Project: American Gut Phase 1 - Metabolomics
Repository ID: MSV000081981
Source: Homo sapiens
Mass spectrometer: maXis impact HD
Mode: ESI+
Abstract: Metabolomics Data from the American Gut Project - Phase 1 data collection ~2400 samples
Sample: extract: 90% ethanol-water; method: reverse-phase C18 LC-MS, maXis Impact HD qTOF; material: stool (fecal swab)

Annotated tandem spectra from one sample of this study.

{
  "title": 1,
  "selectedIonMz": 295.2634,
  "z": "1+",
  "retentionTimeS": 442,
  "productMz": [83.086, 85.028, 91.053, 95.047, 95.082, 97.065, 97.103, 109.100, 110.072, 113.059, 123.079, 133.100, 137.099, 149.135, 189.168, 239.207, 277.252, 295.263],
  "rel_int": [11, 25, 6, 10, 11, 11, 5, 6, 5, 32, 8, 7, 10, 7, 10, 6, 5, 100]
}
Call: The ion is C19H35O2+. Estimated probability 0.99.
Annotated peaks: 83.086: C6H11+; 85.028: C4H5O2+; 91.053: C7H7+; 97.065: C6H9O+; 113.059: C6H9O2+; 277.252: C19H33O+ (loss of H2O); 295.263: C19H35O2+ (precursor)

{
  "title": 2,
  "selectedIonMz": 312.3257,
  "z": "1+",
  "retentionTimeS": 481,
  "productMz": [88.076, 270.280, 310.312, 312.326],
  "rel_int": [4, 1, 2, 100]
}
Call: The ion is C20H42NO+. Estimated probability 0.98.
Annotated peaks: 88.076: C4H10NO+; 312.326: C20H42NO+ (precursor)

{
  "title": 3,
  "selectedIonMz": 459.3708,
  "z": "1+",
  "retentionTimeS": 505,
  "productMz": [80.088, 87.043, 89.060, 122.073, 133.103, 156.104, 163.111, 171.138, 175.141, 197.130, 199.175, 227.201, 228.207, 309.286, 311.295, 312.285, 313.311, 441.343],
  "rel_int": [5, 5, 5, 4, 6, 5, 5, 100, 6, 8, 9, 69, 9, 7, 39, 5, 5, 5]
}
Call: C26H51O6+; most likely C26H50O6 as [M+H]+. No structure assigned. Estimated probability 0.91.
Annotated peaks: 163.111: C11H15O+; 171.138: C10H19O2+; 227.201: C14H27O2+; 311.295: C20H39O2+; 313.311: C20H41O2+

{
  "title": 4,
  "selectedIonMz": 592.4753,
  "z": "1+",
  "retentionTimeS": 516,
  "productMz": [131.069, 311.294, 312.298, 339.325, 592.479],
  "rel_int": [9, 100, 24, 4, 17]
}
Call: The ion is C32H66NO8+. Estimated probability 0.99.
Annotated peaks: 311.294: C20H39O2+; 339.325: C22H43O2+; 592.479: C32H66NO8+ (precursor)
Ranked candidates: CCCCCCCCCCCCCCCCCC(=O)OCCOCCOCCOCCOCCOCCOCCN as [M+H]+ 21%; CCCCCCCCCCCCCCCCCC(=O)OCCOCCOCCOCCOCC(=O)OC(C)(C)C as [M+NH4]+ 14%; C=COCCOCCOCCOCCOCCOCCOC(=O)CCCCCCCCCCCCCCCCC as [M+NH4]+ 14%; not listed 51%

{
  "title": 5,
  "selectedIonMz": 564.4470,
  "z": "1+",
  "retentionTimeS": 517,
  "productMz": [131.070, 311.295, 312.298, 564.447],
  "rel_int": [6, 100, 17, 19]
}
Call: C30H62NO8+; most likely C30H58O8 as [M+NH4]+. No structure assigned. Estimated probability 0.98.
Annotated peaks: 131.070: C6H11O3+; 311.295: C20H39O2+; 564.447: C30H62NO8+ (precursor)
Ranked candidates for C30H58O8 [M+NH4]+: CCCCCCCCCCCCCCCCCC(=O)OCCOCCOCCOCCOCC(=O)OCC (in silico) 14%; CCCCCCCCCCCCCCCCCC(=O)OCCOCCOCCOCCOCCC(=O)OC 7%; not listed 79%

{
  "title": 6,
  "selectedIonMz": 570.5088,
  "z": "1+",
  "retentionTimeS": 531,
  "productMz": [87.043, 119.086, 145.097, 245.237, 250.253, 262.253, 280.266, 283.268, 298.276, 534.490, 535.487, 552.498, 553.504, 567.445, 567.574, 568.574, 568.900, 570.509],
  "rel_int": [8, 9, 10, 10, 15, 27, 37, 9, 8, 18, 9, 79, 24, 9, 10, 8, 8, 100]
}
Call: The ion is C34H68NO5+. Estimated probability 0.96.
Annotated peaks: 119.086: C9H11+; 250.253: C17H32N+; 262.253: C18H32N+; 534.490: C34H64NO3+ (loss of 2 H2O); 552.498: C34H66NO4+ (loss of H2O); 570.509: C34H68NO5+ (precursor)
